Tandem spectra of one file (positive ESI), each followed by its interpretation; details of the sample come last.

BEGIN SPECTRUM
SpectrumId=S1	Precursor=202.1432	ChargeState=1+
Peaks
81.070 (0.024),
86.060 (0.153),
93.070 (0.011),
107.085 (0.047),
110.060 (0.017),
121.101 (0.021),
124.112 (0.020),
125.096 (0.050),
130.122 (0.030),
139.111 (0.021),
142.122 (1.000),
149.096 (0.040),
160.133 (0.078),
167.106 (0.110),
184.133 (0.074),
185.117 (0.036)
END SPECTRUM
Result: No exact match. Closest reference: Imagabalin, CCCC(C)CC(N)CC(=O)O ([M+H]+ 174.1489), shifted by +27.9949 (+CO). That gives C10H19NO3 ([M+H]+). The formula is firmer than the structure. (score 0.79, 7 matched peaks). Elutes at 2.3 min.
Annotated peaks: m/z 167.106 C10H15O2+ (H2O + NH3 lost); m/z 149.096 C10H13O+ (2 H2O + NH3 lost); m/z 142.122 C8H16NO+ (C2H4O2 lost); m/z 139.111 C9H15O+ (CH5NO2 lost); m/z 125.096 C8H13O+ (C2H7NO2 lost); m/z 121.101 C9H13+ (CH7NO3 lost); m/z 93.070 C7H9+ (C3H11NO3 lost); m/z 81.070 C6H9+ (C4H11NO3 lost)

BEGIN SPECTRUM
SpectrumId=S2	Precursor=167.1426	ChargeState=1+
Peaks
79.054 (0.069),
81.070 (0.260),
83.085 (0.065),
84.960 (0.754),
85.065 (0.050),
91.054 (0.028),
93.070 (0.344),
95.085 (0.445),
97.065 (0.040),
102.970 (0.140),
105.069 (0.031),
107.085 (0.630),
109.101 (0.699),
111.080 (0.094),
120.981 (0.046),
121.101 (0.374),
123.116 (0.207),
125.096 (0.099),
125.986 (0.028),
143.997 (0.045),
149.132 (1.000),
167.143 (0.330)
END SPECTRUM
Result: The ion is C11H19O+. Estimated probability 1.00. Elutes at 3.0 min.
Annotated peaks: m/z 167.143 C11H19O+ (precursor); m/z 149.132 C11H17+ (H2O lost); m/z 125.096 C8H13O+ (C3H6 lost); m/z 123.116 C9H15+ (C2H4O lost); m/z 121.101 C9H13+ (C2H6O lost); m/z 111.080 C7H11O+ (C4H8 lost); m/z 109.101 C8H13+ (C3H6O lost); m/z 107.085 C8H11+ (C3H8O lost); m/z 97.065 C6H9O+ (C5H10 lost); m/z 95.085 C7H11+ (C4H8O lost); m/z 93.070 C7H9+ (C4H10O lost); m/z 85.065 C5H9O+ (C6H10 lost); m/z 83.085 C6H11+ (C5H8O lost); m/z 81.070 C6H9+ (C5H10O lost); m/z 79.054 C6H7+ (C5H12O lost)

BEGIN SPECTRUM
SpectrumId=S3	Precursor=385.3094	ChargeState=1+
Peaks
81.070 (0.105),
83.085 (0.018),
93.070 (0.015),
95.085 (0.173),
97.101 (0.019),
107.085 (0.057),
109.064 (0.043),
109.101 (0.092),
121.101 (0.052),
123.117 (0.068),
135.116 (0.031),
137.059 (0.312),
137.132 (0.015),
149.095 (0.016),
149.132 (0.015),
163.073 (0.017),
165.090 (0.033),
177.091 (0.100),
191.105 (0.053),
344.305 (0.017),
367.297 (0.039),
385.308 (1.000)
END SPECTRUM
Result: The ion is C26H41O2+. Estimated probability 0.99. Elutes at 7.0 min.
Annotated peaks: m/z 385.308 C26H41O2+ (precursor); m/z 367.297 C26H39O+ (H2O lost); m/z 191.105 C12H15O2+ (C14H26 lost); m/z 177.091 C11H13O2+; m/z 165.090 C10H13O2+; m/z 149.132 C11H17+; m/z 149.095 C10H13O+; m/z 137.132 C10H17+; m/z 137.059 C8H9O2+; m/z 135.116 C10H15+; m/z 123.117 C9H15+; m/z 121.101 C9H13+; m/z 109.101 C8H13+; m/z 109.064 C7H9O+; m/z 107.085 C8H11+; m/z 97.101 C7H13+; m/z 95.085 C7H11+; m/z 93.070 C7H9+; m/z 83.085 C6H11+; m/z 81.070 C6H9+

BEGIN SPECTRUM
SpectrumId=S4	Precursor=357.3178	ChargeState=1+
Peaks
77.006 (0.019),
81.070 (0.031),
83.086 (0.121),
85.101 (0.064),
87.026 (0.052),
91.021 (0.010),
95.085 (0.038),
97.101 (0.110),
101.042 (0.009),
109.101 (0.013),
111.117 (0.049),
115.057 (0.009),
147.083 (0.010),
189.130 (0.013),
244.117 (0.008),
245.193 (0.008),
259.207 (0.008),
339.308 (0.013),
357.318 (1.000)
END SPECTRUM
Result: Ion formula probably C22H45OS+. Estimated probability 0.59. Elutes at 7.3 min.
Annotated peaks: m/z 357.318 C22H45OS+ (precursor); m/z 339.308 C22H43S+ (H2O lost); m/z 259.207 C15H31OS+ (C7H14 lost); m/z 245.193 C14H29OS+ (C8H16 lost); m/z 189.130 C10H21OS+ (C12H24 lost); m/z 147.083 C7H15OS+; m/z 115.057 C6H11S+; m/z 111.117 C8H15+; m/z 109.101 C8H13+; m/z 101.042 C5H9S+; m/z 97.101 C7H13+; m/z 95.085 C7H11+; m/z 91.021 C3H7OS+; m/z 87.026 C4H7S+; m/z 85.101 C6H13+; m/z 83.086 C6H11+; m/z 81.070 C6H9+; m/z 77.006 C2H5OS+

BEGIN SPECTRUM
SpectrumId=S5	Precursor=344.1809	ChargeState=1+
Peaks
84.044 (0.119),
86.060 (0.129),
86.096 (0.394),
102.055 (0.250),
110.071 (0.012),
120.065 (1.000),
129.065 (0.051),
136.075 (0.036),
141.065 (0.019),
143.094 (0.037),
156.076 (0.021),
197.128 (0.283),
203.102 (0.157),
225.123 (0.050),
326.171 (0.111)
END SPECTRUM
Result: The ion is C15H26N3O6+. Estimated probability 1.00. Elutes at 1.9 min.
Annotated peaks: m/z 326.171 C15H24N3O5+ (H2O lost); m/z 225.123 C11H17N2O3+ (C4H9NO3 lost); m/z 203.102 C8H15N2O4+ (C7H11NO2 lost); m/z 197.128 C10H17N2O2+ (C5H9NO4 lost); m/z 129.065 C5H9N2O2+; m/z 120.065 C4H10NO3+; m/z 102.055 C4H8NO2+; m/z 86.096 C5H12N+; m/z 86.060 C4H8NO+; m/z 84.044 C4H6NO+

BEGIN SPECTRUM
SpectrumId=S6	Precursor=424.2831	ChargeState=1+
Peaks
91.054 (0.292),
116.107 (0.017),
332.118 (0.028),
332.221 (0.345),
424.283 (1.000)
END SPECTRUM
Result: The ion is C27H38NO3+. Estimated probability 0.99. Elutes at 4.2 min.
Annotated peaks: m/z 424.283 C27H38NO3+ (precursor); m/z 332.221 C20H30NO3+ (C7H8 lost); m/z 116.107 C6H14NO+; m/z 91.054 C7H7+

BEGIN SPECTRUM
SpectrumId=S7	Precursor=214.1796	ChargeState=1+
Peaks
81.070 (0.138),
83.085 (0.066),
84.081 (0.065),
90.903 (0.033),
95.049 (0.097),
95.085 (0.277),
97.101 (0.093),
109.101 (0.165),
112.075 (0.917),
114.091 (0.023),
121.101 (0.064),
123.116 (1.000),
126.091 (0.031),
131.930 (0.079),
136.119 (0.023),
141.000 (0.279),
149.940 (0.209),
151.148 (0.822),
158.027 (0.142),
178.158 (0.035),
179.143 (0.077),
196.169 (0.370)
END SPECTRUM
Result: The ion is C12H24NO2+. Estimated probability 1.00. Elutes at 3.1 min.
Annotated peaks: m/z 196.169 C12H22NO+ (H2O lost); m/z 179.143 C12H19O+ (H2O + NH3 lost); m/z 151.148 C11H19+ (CH5NO2 lost); m/z 123.116 C9H15+ (C3H9NO2 lost); m/z 121.101 C9H13+ (C3H11NO2 lost); m/z 112.075 C6H10NO+ (C6H14O lost); m/z 109.101 C8H13+ (C4H11NO2 lost); m/z 97.101 C7H13+ (C5H11NO2 lost); m/z 95.085 C7H11+ (C5H13NO2 lost); m/z 95.049 C6H7O+ (C6H17NO lost); m/z 84.081 C5H10N+ (C7H14O2 lost); m/z 83.085 C6H11+ (C6H13NO2 lost); m/z 81.070 C6H9+ (C6H15NO2 lost)

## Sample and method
Source: Homo sapiens
Mass spectrometer: Q Exactive
Study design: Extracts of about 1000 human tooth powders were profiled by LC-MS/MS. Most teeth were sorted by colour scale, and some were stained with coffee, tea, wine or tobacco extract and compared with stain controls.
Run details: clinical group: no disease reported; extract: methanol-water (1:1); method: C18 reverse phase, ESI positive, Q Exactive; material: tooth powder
Title: phase2 1000 teeth
Keywords: Teeth, Stains
